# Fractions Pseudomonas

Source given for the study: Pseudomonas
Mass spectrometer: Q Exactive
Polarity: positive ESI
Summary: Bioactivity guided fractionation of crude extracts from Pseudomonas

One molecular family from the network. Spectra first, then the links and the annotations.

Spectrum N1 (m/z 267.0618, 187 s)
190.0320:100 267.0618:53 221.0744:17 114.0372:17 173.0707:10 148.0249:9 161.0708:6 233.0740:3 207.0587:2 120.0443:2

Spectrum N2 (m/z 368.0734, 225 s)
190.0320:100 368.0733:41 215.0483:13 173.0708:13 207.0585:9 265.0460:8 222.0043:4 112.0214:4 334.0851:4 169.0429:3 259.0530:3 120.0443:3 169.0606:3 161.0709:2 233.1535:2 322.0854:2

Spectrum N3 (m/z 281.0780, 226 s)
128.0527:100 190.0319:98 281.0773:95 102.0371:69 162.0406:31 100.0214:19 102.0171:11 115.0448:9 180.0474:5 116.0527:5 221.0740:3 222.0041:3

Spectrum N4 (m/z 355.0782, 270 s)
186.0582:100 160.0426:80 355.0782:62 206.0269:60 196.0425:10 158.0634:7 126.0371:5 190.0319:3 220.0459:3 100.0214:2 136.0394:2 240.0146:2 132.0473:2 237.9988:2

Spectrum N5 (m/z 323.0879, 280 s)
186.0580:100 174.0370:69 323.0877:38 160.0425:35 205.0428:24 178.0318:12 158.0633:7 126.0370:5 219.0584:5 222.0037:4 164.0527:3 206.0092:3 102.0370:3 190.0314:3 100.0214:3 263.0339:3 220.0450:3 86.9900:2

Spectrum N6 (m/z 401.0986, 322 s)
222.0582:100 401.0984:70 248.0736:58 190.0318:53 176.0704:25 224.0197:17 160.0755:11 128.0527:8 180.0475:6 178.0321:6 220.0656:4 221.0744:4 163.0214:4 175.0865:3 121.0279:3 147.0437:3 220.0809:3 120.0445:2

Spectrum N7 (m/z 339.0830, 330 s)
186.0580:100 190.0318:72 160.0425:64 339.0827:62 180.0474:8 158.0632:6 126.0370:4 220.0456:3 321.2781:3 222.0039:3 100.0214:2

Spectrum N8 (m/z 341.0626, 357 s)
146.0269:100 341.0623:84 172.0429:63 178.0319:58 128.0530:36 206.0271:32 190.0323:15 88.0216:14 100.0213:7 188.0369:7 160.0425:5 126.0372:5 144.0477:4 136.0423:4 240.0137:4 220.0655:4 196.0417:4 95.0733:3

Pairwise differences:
N4 - N7: 15.9953 (+O)
N7 - N3: 58.0049 (+C2H2O2)
N7 - N5: 15.9951 (+O)
N6 - N7: 62.0156 (+C5H2)
N4 - N8: 14.0157 (+CH2)
N3 - N1: 14.0162 (+CH2)
N2 - N1: 101.0115 (+C3H3NO3)

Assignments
N7: Level 3: C15H18N2O3S2 | [M+H]+ | Pyochelin Methyl Ester or isomer | COC(=O)C1CSC(C2CSC(c3ccccc3O)=N2)N1C
N4: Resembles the [M+H]+ spectrum of Pyochelin Methyl Ester (COC(=O)C1CSC(C2CSC(c3ccccc3O)=N2)N1C, m/z 339.0832); the precursor differs by +O. So [M+H]+ of C15H18N2O4S2. Likely change: an extra oxygen (hydroxylated or oxidized form). The link is tentative.
N3: Propagated from N7 (-C2H2O2): C13H16N2OS2 as [M+H]+.
N5: C15H19N2O2S2+; most likely C15H18N2O2S2 as [M+H]+. No structure assigned. Confidence 0.91.
N6: C20H21N2O3S2+; most likely C20H20N2O3S2 as [M+H]+. No structure assigned.
N8: Fragments: 206.0271 C10H8NO2S+, 190.0323 C10H8NOS+, 178.0319 C9H8NOS+, 172.0429 C7H10NO2S+, 146.0269 C5H8NO2S+, 128.0530 C6H10NS+. C14H17N2O4S2+; most likely C14H16N2O4S2 as [M+H]+. No structure assigned. Class: Carboxylic acids and derivatives. Confidence 0.94.
N1: C12H15N2OS2+; most likely C12H14N2OS2 as [M+H]+. No structure assigned.
N2: C15H18N3O4S2+; most likely C15H17N3O4S2 as [M+H]+. No structure assigned. Class: Carboxylic acids and derivatives.
